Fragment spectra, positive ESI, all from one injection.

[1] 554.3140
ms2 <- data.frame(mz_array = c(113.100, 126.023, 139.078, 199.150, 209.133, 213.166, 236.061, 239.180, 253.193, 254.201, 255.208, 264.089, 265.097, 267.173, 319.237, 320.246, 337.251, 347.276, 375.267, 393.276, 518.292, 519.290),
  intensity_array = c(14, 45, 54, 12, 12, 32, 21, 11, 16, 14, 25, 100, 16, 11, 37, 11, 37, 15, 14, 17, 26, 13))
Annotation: Composition C29H48NO7S+; not identified further. Likely class: Steroids and steroid derivatives. (p = 0.98). Elutes at 4.6 min.
Peaks: 126.023: C2H8NO3S+; 199.150: C15H19+; 209.133: C16H17+; 213.166: C16H21+; 236.061: C8H14NO5S+; 239.180: C18H23+; 320.246: C16H34NO5+; 375.267: C27H35O+ loss of C2H13NO6S; 518.292: C29H44NO5S+ loss of 2 H2O

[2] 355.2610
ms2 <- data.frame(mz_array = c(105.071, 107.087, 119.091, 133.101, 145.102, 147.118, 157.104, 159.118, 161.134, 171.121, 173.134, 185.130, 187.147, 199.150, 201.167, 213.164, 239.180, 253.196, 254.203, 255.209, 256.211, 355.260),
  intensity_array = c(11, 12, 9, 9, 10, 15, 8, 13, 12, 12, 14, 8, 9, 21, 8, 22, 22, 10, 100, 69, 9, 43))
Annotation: C24H35O2+; most likely C24H38O4 as [M+H-2H2O]+. No structure assigned. Likely class: Steroids and steroid derivatives. (p = 0.93). Elutes at 4.9 min.
Peaks: 105.071: C8H9+; 107.087: C8H11+; 133.101: C10H13+; 145.102: C11H13+; 147.118: C11H15+; 159.118: C12H15+ loss of C12H20O2; 161.134: C12H17+ loss of C12H18O2; 173.134: C13H17+ loss of C11H18O2; 187.147: C14H19+ loss of C10H16O2; 199.150: C15H19+ loss of C9H16O2; 213.164: C16H21+ loss of C8H14O2; 239.180: C18H23+ loss of C6H12O2; 253.196: C19H25+ loss of C5H10O2
Possible structures for C24H38O4 [M+H-2H2O]+ (probability): CC(CCC(=O)O)C1C=CC2C3C(O)CC4CC(O)CCC4(C)C3CCC12C (in silico): 0.13; Apocholic acid, CC(CCC(=O)O)C1CCC2=C3CCC4CC(O)CCC4(C)C3CC(O)C21C: 0.06; 7alpha,12alpha-Dihydroxy-5beta-chol-3-en-24-oic Acid, CC(CCC(=O)O)C1CCC2C3C(O)CC4C=CCCC4(C)C3CC(O)C12C: 0.03; CC(CCC(=O)O)C1C2CCC3C4C(O)CC5CC(O)CCC5(C)C4CCC321: 0.03; none of these: 0.75

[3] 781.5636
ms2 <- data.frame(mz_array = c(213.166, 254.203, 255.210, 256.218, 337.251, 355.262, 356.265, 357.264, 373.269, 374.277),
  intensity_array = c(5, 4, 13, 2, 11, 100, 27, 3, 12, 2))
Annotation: Composition C48H77O8+; not identified further. Likely class: Steroids and steroid derivatives. (p = 1.00). Elutes at 5.5 min.
Peaks: 213.166: C16H21+; 255.210: C19H27+; 337.251: C24H33O+; 355.262: C24H35O2+
Possible structures for C24H38O4 [2M+H]+ (probability): 12alpha-hydroxy-3-oxo-5beta-cholan-24-oate, CC(CCC(=O)O)C1CCC2C3CCC4CC(=O)CCC4(C)C3CC(O)C12C: 0.30; 7alpha-hydroxy-3-oxo-5beta-cholan-24-oate, CC(CCC(=O)O)C1CCC2C3C(O)CC4CC(=O)CCC4(C)C3CCC12C: 0.21; 6beta-Hydroxy-3-oxo-5beta-cholan-24-oic Acid, CC(CCC(=O)O)C1CCC2C3CC(O)C4CC(=O)CCC4(C)C3CCC12C: 0.05; none of these: 0.44

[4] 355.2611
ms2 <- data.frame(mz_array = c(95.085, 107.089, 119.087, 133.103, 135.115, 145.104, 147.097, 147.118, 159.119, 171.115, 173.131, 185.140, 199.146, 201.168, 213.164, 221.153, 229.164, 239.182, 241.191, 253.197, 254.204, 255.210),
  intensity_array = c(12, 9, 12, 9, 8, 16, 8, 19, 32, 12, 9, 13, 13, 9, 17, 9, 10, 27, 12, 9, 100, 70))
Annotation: Composition C24H35O2+; not identified further. Likely class: Steroids and steroid derivatives. Possibly formed in the source. (p = 1.00). Elutes at 5.5 min.
Peaks: 95.085: C7H11+; 119.087: C9H11+; 133.103: C10H13+; 147.118: C11H15+; 213.164: C16H21+ loss of C8H14O2; 221.153: C14H21O2+ loss of C10H14; 239.182: C18H23+ loss of C6H12O2; 253.197: C19H25+ loss of C5H10O2; 255.210: C19H27+ loss of C5H8O2

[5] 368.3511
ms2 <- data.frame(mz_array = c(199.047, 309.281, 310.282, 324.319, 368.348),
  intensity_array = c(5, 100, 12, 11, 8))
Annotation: Composition C23H46NO2+; not identified further. (p = 0.96). Elutes at 6.3 min.
Peaks: 309.281: C20H37O2+ loss of C3H9N

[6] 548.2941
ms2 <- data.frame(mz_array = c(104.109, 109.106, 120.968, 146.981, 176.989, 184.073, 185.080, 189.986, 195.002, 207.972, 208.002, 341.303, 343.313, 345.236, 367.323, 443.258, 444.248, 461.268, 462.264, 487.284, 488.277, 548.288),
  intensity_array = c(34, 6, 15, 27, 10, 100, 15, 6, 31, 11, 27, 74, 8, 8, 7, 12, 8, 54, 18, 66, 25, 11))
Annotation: Composition C24H48NNaO9P+; not identified further. Likely class: Glycerophospholipids. (p = 1.00). Elutes at 6.5 min.
Peaks: 104.109: C5H14NO+; 120.968: C2H2O4P+; 444.248: C20H40NNaO6P+ loss of C4H8O3; 487.284: C23H45NaO7P+ loss of CH3NO2; 488.277: C22H44NNaO7P+ loss of C2H4O2

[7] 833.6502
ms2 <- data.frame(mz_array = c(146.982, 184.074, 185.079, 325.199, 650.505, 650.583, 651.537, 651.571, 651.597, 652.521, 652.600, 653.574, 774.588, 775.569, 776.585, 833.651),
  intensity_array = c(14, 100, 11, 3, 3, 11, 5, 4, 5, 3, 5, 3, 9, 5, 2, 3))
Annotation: Composition C47H91N2NaO6P+; not identified further. (p = 0.93). Elutes at 7.3 min.
Peaks: 775.569: C43H81N2NaO6P+ loss of C4H10; 833.651: precursor

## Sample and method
Source given for the study: animalia
Mass spectrometer: maXis
Preparation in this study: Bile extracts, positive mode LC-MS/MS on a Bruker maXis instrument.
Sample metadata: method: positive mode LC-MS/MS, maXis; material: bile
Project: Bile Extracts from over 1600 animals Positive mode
